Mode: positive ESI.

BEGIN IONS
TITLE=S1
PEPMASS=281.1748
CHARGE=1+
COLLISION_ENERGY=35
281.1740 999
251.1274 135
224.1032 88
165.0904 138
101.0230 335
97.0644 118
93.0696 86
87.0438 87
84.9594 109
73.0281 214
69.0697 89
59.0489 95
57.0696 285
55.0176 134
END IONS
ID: Ion C16H25O4+, likely [M+H]+ of C16H24O4; structure open. Estimated probability 0.97. RT 417 s.
Peak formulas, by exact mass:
  55.0176 C3H3O+
  57.0696 C4H9+
  59.0489 C3H7O+
  69.0697 C5H9+
  73.0281 C3H5O2+
  87.0438 C4H7O2+
  93.0696 C7H9+
  97.0644 C6H9O+
  101.0230 C4H5O3+
  165.0904 C10H13O2+
  224.1032 C12H16O4+•
  251.1274 C14H19O4+ (loss of C2H6)
  281.1740 C16H25O4+ precursor

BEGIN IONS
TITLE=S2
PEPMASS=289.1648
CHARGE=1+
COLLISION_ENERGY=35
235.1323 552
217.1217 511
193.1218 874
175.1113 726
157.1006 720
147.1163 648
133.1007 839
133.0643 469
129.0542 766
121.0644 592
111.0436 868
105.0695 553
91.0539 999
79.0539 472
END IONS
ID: Tentative composition C14H25O6+. Estimated probability 0.80. RT 417 s.
Peak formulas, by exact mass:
  79.0539 C6H7+
  91.0539 C7H7+
  105.0695 C8H9+
  111.0436 C6H7O2+
  121.0644 C8H9O+
  129.0542 C6H9O3+
  133.0643 C9H9O+
  133.1007 C10H13+
  147.1163 C11H15+
  157.1006 C12H13+
  175.1113 C12H15O+
  193.1218 C12H17O2+ (loss of C2H8O4)
  217.1217 C14H17O2+ (loss of H8O4)
  235.1323 C14H19O3+ (loss of 3 H2O)

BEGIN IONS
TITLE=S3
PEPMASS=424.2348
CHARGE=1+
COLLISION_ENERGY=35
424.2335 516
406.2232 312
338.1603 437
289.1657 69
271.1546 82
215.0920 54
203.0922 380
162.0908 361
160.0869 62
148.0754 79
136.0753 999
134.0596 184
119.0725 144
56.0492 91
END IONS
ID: Ion C23H30N5O3+, likely [M+H]+ of C23H29N5O3; structure open. Likely class: Diazinanes. Estimated probability 0.98. RT 418 s.
Possible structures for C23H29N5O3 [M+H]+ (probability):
  0.50 CCC(C(C)O)n1ncn(-c2ccc(N3CCN(c4ccc(O)cc4)CC3)cc2)c1=O
  0.50 none of these
Peak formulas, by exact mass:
  56.0492 C3H6N+
  119.0725 C8H9N+•
  134.0596 C8H8NO+
  136.0753 C8H10NO+
  148.0754 C9H10NO+
  160.0869 C9H10N3+
  162.0908 C10H12NO+
  203.0922 C10H11N4O+
  215.0920 C11H11N4O+
  271.1546 C15H19N4O+
  289.1657 C15H21N4O2+
  338.1603 C18H20N5O2+ (loss of C5H10O)
  406.2232 C23H28N5O2+ (loss of H2O)
  424.2335 C23H30N5O3+ precursor

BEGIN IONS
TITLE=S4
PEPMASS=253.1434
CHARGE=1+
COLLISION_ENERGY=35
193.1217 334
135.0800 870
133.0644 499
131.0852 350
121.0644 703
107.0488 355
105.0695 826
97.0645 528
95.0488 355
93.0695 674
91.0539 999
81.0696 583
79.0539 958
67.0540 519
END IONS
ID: Level 3: related to the [M+H-H2O]+ ion of Dihydroartemisinin, CC1CCC2C(C)C(O)OC3OC4(C)CCC1C32OO4, with -CH2 (-14.0157 Da). Ion formula C14H21O4+. The link is tentative. RT 418 s.
Peak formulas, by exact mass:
  67.0540 C5H7+
  79.0539 C6H7+
  81.0696 C6H9+
  91.0539 C7H7+
  93.0695 C7H9+
  95.0488 C6H7O+
  97.0645 C6H9O+
  105.0695 C8H9+
  107.0488 C7H7O+
  121.0644 C8H9O+
  131.0852 C10H11+
  133.0644 C9H9O+
  135.0800 C9H11O+
  193.1217 C12H17O2+ (loss of C2H4O2)

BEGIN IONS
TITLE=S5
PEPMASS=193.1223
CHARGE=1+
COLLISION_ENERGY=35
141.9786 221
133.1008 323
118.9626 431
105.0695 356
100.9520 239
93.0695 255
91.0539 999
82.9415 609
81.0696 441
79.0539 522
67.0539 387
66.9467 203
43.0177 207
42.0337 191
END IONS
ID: Ion formula C12H17O2+; adduct and structure open. Estimated probability 0.99. RT 418 s.
Peak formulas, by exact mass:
  43.0177 C2H3O+
  67.0539 C5H7+
  79.0539 C6H7+
  81.0696 C6H9+
  91.0539 C7H7+
  93.0695 C7H9+
  105.0695 C8H9+ (loss of C4H8O2)
  133.1008 C10H13+ (loss of C2H4O2)

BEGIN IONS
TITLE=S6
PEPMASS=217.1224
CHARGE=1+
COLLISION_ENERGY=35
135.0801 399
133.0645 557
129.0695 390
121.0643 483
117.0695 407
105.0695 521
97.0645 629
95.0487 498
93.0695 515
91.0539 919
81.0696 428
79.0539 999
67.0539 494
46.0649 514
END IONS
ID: Ion formula C14H17O2+; adduct and structure open. Estimated probability 0.99. Co-elutes with S2, which gives this ion as a fragment: possibly formed in the source. RT 419 s.
Peak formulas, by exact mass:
  67.0539 C5H7+
  79.0539 C6H7+
  81.0696 C6H9+
  91.0539 C7H7+
  93.0695 C7H9+
  95.0487 C6H7O+
  97.0645 C6H9O+
  105.0695 C8H9+
  117.0695 C9H9+
  121.0643 C8H9O+ (loss of C6H8O)
  129.0695 C10H9+ (loss of C4H8O2)
  133.0645 C9H9O+ (loss of C5H8O)
  135.0801 C9H11O+ (loss of C5H6O)

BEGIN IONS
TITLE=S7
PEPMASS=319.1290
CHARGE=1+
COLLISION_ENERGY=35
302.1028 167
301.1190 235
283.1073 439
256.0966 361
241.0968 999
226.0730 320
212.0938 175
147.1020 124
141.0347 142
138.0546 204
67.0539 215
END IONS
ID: Ion C16H19N2O5+, likely [M+H]+ of C16H18N2O5; structure open. Estimated probability 0.93. RT 422 s.
Possible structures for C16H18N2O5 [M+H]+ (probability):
  0.19 C=CC1=C(C)C(=O)NC1(O)C=C1NC(=O)C(CCC(=O)O)=C1C
  0.08 C=CC1=C(C)C(=O)NC1=CC1(O)NC(=O)C(CCC(=O)O)=C1C
  0.06 C=CC1=C(C)C(O)(C=C2NC(=O)C(CCC(=O)O)=C2C)NC1=O
  0.67 none of these
Peak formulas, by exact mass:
  67.0539 C5H7+
  138.0546 C7H8NO2+
  212.0938 C13H12N2O+•
  226.0730 C13H10N2O2+•
  241.0968 C14H13N2O2+ (loss of C2H6O3)
  256.0966 C15H14NO3+ (loss of CH5NO2)
  283.1073 C16H15N2O3+ (loss of 2 H2O)

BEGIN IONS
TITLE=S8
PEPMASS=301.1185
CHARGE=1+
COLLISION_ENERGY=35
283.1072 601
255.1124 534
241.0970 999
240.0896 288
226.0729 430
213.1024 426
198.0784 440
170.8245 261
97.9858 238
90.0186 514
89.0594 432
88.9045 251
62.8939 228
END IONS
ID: Ion formula C16H17N2O4+; adduct and structure open. Estimated probability 0.95. RT 422 s.
Peak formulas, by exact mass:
  90.0186 C2H4NO3+
  198.0784 C12H10N2O+•
  213.1024 C13H13N2O+ (loss of C3H4O3)
  226.0729 C13H10N2O2+•
  240.0896 C14H12N2O2+•
  241.0970 C14H13N2O2+ (loss of C2H4O2)
  255.1124 C15H15N2O2+ (loss of CH2O2)
  283.1072 C16H15N2O3+ (loss of H2O)

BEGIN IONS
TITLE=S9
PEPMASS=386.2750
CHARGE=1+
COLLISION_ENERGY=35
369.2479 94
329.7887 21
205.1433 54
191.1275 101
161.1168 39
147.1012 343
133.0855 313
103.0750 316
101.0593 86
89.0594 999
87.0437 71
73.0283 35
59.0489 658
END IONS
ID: Ion C17H40NO8+, likely [M+NH4]+ of C17H36O8; structure open. Likely class: Organooxygen compounds. Estimated probability 0.99. RT 422 s.
Peak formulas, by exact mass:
  59.0489 C3H7O+
  87.0437 C4H7O2+
  89.0594 C4H9O2+
  101.0593 C5H9O2+
  103.0750 C5H11O2+
  133.0855 C6H13O3+
  147.1012 C7H15O3+
  191.1275 C9H19O4+
  205.1433 C10H21O4+
  369.2479 C17H37O8+ (loss of NH3)

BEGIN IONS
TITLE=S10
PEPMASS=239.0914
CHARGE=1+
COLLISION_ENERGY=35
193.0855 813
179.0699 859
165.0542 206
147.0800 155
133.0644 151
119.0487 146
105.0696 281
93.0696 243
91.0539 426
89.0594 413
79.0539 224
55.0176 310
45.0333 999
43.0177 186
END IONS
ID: Ion C12H15O5+, likely [M+H]+ of C12H14O5; structure open. Estimated probability 0.92. RT 423 s.
Possible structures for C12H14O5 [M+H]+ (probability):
  0.32 3-carboxy-4-methyl-5-propylene-2-furanpropanoic acid, CC=Cc1oc(CCC(=O)O)c(C(=O)O)c1C
  0.11 3,4-dimethyl-5-carboxyethyl-2-furanacrylic acid, Cc1c(C=CC(=O)O)oc(CCC(=O)O)c1C
  0.05 CC1OC(=O)CCC12CC1CC2C(=O)OC1=O
  0.52 none of these
Peak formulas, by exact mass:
  43.0177 C2H3O+
  45.0333 C2H5O+
  55.0176 C3H3O+
  79.0539 C6H7+
  89.0594 C4H9O2+
  91.0539 C7H7+
  93.0696 C7H9+
  105.0696 C8H9+
  119.0487 C8H7O+
  133.0644 C9H9O+
  147.0800 C10H11O+ (loss of C2H4O4)
  165.0542 C9H9O3+ (loss of C3H6O2)
  179.0699 C10H11O3+ (loss of C2H4O2)
  193.0855 C11H13O3+ (loss of CH2O2)

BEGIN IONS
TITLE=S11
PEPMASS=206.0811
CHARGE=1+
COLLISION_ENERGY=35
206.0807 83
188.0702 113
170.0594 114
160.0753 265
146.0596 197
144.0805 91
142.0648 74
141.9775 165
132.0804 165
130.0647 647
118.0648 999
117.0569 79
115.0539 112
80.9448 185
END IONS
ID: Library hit: Indolelactic acid; C11H11NO3; [M+H]+; O=C(O)C(O)Cc1c[nH]c2ccccc12. RT 425 s.
Peak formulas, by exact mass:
  115.0539 C9H7+ (loss of C2H5NO3)
  118.0648 C8H8N+ (loss of C3H4O3)
  130.0647 C9H8N+ indolylmethyl (quinolinium)
  132.0804 C9H10N+ (loss of C2H2O3)
  142.0648 C10H8N+ (loss of CH2O2 + H2O)
  144.0805 C10H10N+ (loss of CH2O3)
  146.0596 C9H8NO+ (loss of C2H4O2)
  160.0753 C10H10NO+ (loss of CH2O2)
  170.0594 C11H8NO+ (loss of 2 H2O)
  188.0702 C11H10NO2+ (loss of H2O)
  206.0807 C11H12NO3+ precursor

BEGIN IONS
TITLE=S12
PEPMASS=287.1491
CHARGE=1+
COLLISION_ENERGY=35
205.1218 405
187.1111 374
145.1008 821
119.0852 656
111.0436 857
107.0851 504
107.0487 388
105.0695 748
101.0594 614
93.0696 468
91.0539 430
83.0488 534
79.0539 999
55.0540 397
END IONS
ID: Ion C14H23O6+, likely [M+H]+ of C14H22O6; structure open. Estimated probability 0.92. RT 426 s.
Peak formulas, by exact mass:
  55.0540 C4H7+
  79.0539 C6H7+
  83.0488 C5H7O+
  91.0539 C7H7+
  93.0696 C7H9+
  101.0594 C5H9O2+
  105.0695 C8H9+
  107.0487 C7H7O+
  107.0851 C8H11+
  111.0436 C6H7O2+
  119.0852 C9H11+
  145.1008 C11H13+
  187.1111 C13H15O+
  205.1218 C13H17O2+ (loss of CH6O4)

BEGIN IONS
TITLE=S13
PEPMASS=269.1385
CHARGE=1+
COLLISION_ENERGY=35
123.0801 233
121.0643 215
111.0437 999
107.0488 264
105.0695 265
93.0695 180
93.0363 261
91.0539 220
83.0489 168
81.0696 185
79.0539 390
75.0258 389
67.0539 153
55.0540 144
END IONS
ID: Ion C14H21O5+, likely [M+H]+ of C14H20O5; structure open. Estimated probability 0.90. RT 426 s.
Peak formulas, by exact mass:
  55.0540 C4H7+
  67.0539 C5H7+
  79.0539 C6H7+
  81.0696 C6H9+
  83.0489 C5H7O+
  91.0539 C7H7+
  93.0695 C7H9+
  105.0695 C8H9+
  107.0488 C7H7O+
  111.0437 C6H7O2+
  121.0643 C8H9O+
  123.0801 C8H11O+

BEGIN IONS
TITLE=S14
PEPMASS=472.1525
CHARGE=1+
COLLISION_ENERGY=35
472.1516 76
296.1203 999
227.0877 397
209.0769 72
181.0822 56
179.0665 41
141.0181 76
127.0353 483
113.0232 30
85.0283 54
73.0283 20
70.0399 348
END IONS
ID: Ion C20H24F2N3O8+, likely [M+H]+ of C20H23F2N3O8; structure open. Estimated probability 0.92. RT 427 s.
Possible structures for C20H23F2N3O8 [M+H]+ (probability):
  0.21 O=C(O)C1OC(OCC2COC(Cn3cncn3)(c3ccc(F)cc3F)C2)C(O)C(O)C1O (in silico)
  0.79 none of these
Peak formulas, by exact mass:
  85.0283 C4H5O2+
  227.0877 C12H13F2O2+
  472.1516 C20H24F2N3O8+ precursor

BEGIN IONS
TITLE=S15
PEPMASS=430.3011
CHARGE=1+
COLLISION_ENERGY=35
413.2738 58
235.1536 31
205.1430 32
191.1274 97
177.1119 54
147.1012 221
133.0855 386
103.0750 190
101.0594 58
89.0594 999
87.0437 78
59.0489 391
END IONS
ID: Ion C19H44NO9+, likely [M+NH4]+ of C19H40O9; structure open. Estimated probability 0.95. RT 427 s.
Peak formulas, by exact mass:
  59.0489 C3H7O+
  87.0437 C4H7O2+
  89.0594 C4H9O2+
  101.0594 C5H9O2+
  103.0750 C5H11O2+
  133.0855 C6H13O3+
  147.1012 C7H15O3+
  177.1119 C8H17O4+
  191.1274 C9H19O4+
  413.2738 C19H41O9+ (loss of NH3)

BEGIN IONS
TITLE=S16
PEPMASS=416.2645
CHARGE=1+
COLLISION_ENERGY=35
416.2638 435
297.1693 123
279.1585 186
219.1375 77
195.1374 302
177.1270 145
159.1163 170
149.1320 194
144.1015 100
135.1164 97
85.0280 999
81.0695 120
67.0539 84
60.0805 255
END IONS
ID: Ion formula C21H38NO7+; adduct and structure open. Estimated probability 1.00. RT 430 s.
Peak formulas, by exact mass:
  60.0805 C3H10N+
  67.0539 C5H7+
  81.0695 C6H9+
  85.0280 C4H5O2+
  135.1164 C10H15+
  144.1015 C7H14NO2+
  149.1320 C11H17+
  159.1163 C12H15+
  177.1270 C12H17O+
  195.1374 C12H19O2+
  219.1375 C14H19O2+
  297.1693 C16H25O5+
  416.2638 C21H38NO7+ precursor

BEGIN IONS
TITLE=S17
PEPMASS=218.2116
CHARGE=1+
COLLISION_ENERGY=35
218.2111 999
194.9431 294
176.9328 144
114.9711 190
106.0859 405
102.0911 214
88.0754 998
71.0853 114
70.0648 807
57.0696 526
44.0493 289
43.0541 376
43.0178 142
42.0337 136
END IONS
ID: Ion formula C12H28NO2+; adduct and structure open. Estimated probability 1.00. RT 430 s.
Peak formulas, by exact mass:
  42.0337 C2H4N+
  43.0178 C2H3O+
  43.0541 C3H7+
  44.0493 C2H6N+
  57.0696 C4H9+
  70.0648 C4H8N+
  71.0853 C5H11+
  88.0754 C4H10NO+
  102.0911 C5H12NO+
  106.0859 C4H12NO2+
  218.2111 C12H28NO2+ precursor

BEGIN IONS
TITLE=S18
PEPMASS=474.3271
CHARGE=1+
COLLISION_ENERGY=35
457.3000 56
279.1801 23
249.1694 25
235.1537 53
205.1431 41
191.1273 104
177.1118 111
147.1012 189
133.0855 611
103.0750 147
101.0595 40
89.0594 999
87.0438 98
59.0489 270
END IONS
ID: Ion C21H48NO10+, likely [M+NH4]+ of C21H44O10; structure open. Estimated probability 0.99. RT 432 s.
Possible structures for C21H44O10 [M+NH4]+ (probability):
  0.12 CCOCCOCCOCCOCCOCCOCCOCCOCCOCCOC
  0.88 none of these
Peak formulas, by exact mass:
  59.0489 C3H7O+
  87.0438 C4H7O2+
  89.0594 C4H9O2+
  103.0750 C5H11O2+
  133.0855 C6H13O3+
  147.1012 C7H15O3+
  177.1118 C8H17O4+
  191.1273 C9H19O4+
  205.1431 C10H21O4+
  235.1537 C11H23O5+
  457.3000 C21H45O10+ (loss of NH3)

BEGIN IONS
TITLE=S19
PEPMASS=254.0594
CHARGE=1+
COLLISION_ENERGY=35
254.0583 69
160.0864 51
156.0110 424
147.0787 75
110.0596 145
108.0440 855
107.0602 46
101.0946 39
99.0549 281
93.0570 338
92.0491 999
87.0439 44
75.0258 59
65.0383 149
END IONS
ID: Ion C10H12N3O3S+, likely [M+H]+ of C10H11N3O3S; structure open. Estimated probability 0.97. RT 433 s.
Peak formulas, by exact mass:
  65.0383 C5H5+
  75.0258 C3H7S+
  87.0439 C4H7O2+
  92.0491 C6H6N+
  93.0570 C6H7N+•
  99.0549 C4H7N2O+
  107.0602 C6H7N2+
  108.0440 C6H6NO+
  110.0596 C6H8NO+
  156.0110 C6H6NO2S+ (loss of C4H6N2O)
  160.0864 C9H10N3+ (loss of CH2O3S)
  254.0583 C10H12N3O3S+ precursor

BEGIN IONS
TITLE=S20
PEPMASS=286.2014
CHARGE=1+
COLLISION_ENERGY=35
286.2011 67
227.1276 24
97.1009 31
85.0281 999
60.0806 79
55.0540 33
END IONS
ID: Ion formula C15H28NO4+; adduct and structure open. Estimated probability 1.00. RT 433 s.
Peak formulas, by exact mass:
  60.0806 C3H10N+
  85.0281 C4H5O2+
  286.2011 C15H28NO4+ precursor

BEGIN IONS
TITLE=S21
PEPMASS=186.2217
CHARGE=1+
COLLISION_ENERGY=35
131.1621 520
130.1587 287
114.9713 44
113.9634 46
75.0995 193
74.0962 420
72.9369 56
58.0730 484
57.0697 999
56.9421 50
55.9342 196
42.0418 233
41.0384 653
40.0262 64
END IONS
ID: Ion formula C12H28N+; adduct and structure open. Estimated probability 1.00. RT 435 s.
Peak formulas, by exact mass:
  41.0384 C3H5+
  57.0697 C4H9+
  74.0962 C4H12N+
  130.1587 C8H20N+ (loss of C4H8)

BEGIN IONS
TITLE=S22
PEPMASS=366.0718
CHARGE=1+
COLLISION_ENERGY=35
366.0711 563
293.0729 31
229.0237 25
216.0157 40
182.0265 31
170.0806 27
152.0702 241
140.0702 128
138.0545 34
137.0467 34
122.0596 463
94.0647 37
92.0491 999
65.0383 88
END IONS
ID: Ion formula C16H14F2N3O3S+; adduct and structure open. Estimated probability 1.00. RT 436 s.
Possible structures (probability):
  0.30 Pantoprazole, COc1ccnc(CS(=O)c2nc3cc(OC(F)F)ccc3[nH]2)c1OC as [M+H-H2O]+
  0.04 COc1ccnc(CSc2nc3cc4c(cc3[nH]2)OC4(F)F)c1OC as [M+H]+ (in silico)
  0.66 none of these
Peak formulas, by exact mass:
  65.0383 C5H5+
  92.0491 C6H6N+
  122.0596 C7H8NO+
  140.0702 C7H10NO2+
  152.0702 C8H10NO2+
  366.0711 C16H14F2N3O3S+ precursor

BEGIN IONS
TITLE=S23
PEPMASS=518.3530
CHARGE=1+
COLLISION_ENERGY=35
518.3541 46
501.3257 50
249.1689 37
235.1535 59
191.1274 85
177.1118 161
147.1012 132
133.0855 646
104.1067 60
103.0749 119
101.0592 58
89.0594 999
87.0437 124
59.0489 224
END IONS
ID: Ion C23H52NO11+, likely [M+NH4]+ of C23H48O11; structure open. Estimated probability 0.96. RT 437 s.
Peak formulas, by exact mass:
  59.0489 C3H7O+
  87.0437 C4H7O2+
  89.0594 C4H9O2+
  101.0592 C5H9O2+
  103.0749 C5H11O2+
  133.0855 C6H13O3+
  147.1012 C7H15O3+
  177.1118 C8H17O4+
  191.1274 C9H19O4+
  235.1535 C11H23O5+
  501.3257 C23H49O11+ (loss of NH3)
  518.3541 C23H52NO11+ precursor

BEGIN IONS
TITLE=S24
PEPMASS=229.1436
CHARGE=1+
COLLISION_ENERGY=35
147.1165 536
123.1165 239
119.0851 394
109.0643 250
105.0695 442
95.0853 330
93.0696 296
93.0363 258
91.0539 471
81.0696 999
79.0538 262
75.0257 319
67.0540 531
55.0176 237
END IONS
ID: C12H20O4, [M+H]+: FA 12:2;O2 or an isomer (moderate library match). RT 438 s.
Peak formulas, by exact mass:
  55.0176 C3H3O+
  67.0540 C5H7+
  79.0538 C6H7+
  81.0696 C6H9+
  91.0539 C7H7+
  93.0696 C7H9+
  95.0853 C7H11+
  105.0695 C8H9+
  109.0643 C7H9O+
  119.0851 C9H11+
  123.1165 C9H15+
  147.1165 C11H15+ (loss of CH6O4)

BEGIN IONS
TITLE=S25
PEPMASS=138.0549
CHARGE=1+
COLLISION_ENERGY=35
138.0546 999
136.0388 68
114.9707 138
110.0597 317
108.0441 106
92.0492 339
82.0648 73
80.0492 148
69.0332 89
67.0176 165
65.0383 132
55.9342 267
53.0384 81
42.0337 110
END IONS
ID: Ion formula C7H8NO2+; adduct and structure open. Estimated probability 1.00. RT 442 s.
Peak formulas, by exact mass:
  42.0337 C2H4N+ (loss of C5H4O2)
  53.0384 C4H5+ (loss of C3H3NO2)
  65.0383 C5H5+ (loss of C2H3NO2)
  67.0176 C4H3O+ (loss of C3H5NO)
  69.0332 C4H5O+ (loss of C3H3NO)
  80.0492 C5H6N+ (loss of C2H2O2)
  82.0648 C5H8N+ (loss of C2O2)
  92.0492 C6H6N+ (loss of CH2O2)
  108.0441 C6H6NO+ (loss of CH2O)
  110.0597 C6H8NO+ (loss of CO)
  138.0546 C7H8NO2+ precursor

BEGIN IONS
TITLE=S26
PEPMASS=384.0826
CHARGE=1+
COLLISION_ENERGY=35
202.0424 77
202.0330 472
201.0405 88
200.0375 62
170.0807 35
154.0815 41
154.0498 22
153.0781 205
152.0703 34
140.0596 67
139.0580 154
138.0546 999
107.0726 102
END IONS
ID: [M+H]+ of C16H15F2N3O4S. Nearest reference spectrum Pantoprazole, COc1ccnc(CS(=O)c2nc3ccc(OC(F)F)cc3[nH]2)c1OC; the fit is partial, so an isomer is as likely. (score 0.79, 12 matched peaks). RT 442 s.
Peak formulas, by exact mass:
  138.0546 C7H8NO2+
  152.0703 C8H10NO2+

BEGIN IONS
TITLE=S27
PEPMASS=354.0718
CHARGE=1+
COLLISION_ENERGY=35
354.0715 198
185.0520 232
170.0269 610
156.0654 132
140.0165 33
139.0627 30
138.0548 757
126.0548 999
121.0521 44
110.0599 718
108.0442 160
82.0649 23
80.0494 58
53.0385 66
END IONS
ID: C15H13F2N3O3S, [M+H]+: 4'-O-Demethyl pantoprazole sulfide or an isomer (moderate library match). COc1c(CSc2nc3ccc(OC(F)F)cc3[nH]2)[nH]ccc1=O. RT 447 s.
Peak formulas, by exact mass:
  53.0385 C4H5+
  80.0494 C5H6N+
  82.0649 C5H8N+
  185.0520 C8H7F2N2O+
  354.0715 C15H14F2N3O3S+ precursor

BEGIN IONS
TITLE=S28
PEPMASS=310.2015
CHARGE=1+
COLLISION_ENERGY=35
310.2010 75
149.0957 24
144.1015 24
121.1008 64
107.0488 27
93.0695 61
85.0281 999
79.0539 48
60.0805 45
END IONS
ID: CAR 10:3, C17H27NO4, [M+H]+; acylcarnitine by its class-specific fragments. The chain is known only by its carbons and double bonds. RT 449 s.
Peak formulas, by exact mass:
  60.0805 C3H10N+
  79.0539 C6H7+
  85.0281 C4H5O2+
  93.0695 C7H9+
  121.1008 C9H13+
  310.2010 C17H28NO4+ precursor

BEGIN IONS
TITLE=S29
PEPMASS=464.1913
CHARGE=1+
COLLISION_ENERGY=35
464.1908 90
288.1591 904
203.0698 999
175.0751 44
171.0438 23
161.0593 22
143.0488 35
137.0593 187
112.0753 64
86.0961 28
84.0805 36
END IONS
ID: Ion formula C23H30NO9+; adduct and structure open. Estimated probability 1.00. RT 456 s.
Peak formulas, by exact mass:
  112.0753 C6H10NO+
  137.0593 C8H9O2+
  175.0751 C11H11O2+
  203.0698 C12H11O3+
  288.1591 C17H22NO3+
  464.1908 C23H30NO9+ precursor

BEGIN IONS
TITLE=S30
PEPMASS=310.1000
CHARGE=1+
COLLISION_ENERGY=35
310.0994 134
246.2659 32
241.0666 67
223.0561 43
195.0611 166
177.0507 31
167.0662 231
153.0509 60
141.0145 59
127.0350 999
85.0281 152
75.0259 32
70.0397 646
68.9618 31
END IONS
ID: Ion C14H14F2N3O3+, likely [M+H]+ of C14H13F2N3O3; structure open. Likely class: Benzene and substituted derivatives. Estimated probability 0.91. RT 459 s.
Possible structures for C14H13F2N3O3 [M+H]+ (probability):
  0.19 O=C(O)C1COC(Cn2cncn2)(c2ccc(F)cc2F)C1 (in silico)
  0.05 O=C(O)C1(C(O)(Cn2cncn2)c2ccc(F)cc2F)CC1
  0.76 none of these
Peak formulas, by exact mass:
  85.0281 C4H5O2+
  127.0350 C7H5F2+
  141.0145 C7H3F2O+
  153.0509 C9H7F2+
  167.0662 C10H9F2+
  195.0611 C11H9F2O+
  223.0561 C12H9F2O2+ (loss of C2H5N3O)
  241.0666 C12H11F2O3+ (loss of C2H3N3)
  310.0994 C14H14F2N3O3+ precursor

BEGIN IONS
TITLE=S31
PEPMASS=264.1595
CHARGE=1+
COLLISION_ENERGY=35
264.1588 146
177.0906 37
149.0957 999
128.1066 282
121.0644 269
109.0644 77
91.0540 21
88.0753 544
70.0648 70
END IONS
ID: Ion formula C15H22NO3+; adduct and structure open. Estimated probability 1.00. RT 460 s.
Peak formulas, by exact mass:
  70.0648 C4H8N+
  88.0753 C4H10NO+
  109.0644 C7H9O+
  121.0644 C8H9O+
  128.1066 C7H14NO+
  149.0957 C10H13O+
  264.1588 C15H22NO3+ precursor

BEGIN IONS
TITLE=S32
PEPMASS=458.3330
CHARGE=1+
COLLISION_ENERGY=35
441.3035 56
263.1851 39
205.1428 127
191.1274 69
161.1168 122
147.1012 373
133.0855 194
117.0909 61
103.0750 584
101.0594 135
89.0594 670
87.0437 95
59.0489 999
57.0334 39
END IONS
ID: Ion C21H48NO9+, likely [M+NH4]+ of C21H44O9; structure open. Estimated probability 0.97. RT 461 s.
Possible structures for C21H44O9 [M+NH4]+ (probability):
  0.17 CCCCOCCOCCOCCOCCOCCOCCOCCOCCOC
  0.83 none of these
Peak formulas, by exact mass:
  59.0489 C3H7O+
  87.0437 C4H7O2+
  89.0594 C4H9O2+
  101.0594 C5H9O2+
  103.0750 C5H11O2+
  117.0909 C6H13O2+
  133.0855 C6H13O3+
  147.1012 C7H15O3+
  161.1168 C8H17O3+
  191.1274 C9H19O4+
  205.1428 C10H21O4+
  441.3035 C21H45O9+ (loss of NH3)

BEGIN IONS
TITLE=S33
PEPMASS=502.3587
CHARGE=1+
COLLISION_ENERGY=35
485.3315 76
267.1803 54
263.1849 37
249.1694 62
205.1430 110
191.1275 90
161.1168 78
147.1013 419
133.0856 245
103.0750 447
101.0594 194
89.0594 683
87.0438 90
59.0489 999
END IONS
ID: Ion C23H52NO10+, likely [M+NH4]+ of C23H48O10; structure open. Estimated probability 0.97. RT 461 s.
Possible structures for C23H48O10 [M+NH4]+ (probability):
  0.20 CCCCOCCOCCOCCOCCOCCOCCOCCOCCOCCOC
  0.80 none of these
Peak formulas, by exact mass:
  59.0489 C3H7O+
  87.0438 C4H7O2+
  89.0594 C4H9O2+
  101.0594 C5H9O2+
  103.0750 C5H11O2+
  133.0856 C6H13O3+
  147.1013 C7H15O3+
  161.1168 C8H17O3+
  191.1275 C9H19O4+
  205.1430 C10H21O4+
  249.1694 C12H25O5+
  267.1803 C12H27O6+
  485.3315 C23H49O10+ (loss of NH3)

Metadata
Organism: Homo sapiens
MS platform: Thermo Orbitrap Fusion Lumos Tribrid
Material: bone marrow serum
Clinical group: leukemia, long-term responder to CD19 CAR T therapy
Treatment: CD19 CAR T cell therapy
Method: reversed-phase positive
Time: day 28 after CAR T infusion
Run details: sample source: Bone marrow serum
Data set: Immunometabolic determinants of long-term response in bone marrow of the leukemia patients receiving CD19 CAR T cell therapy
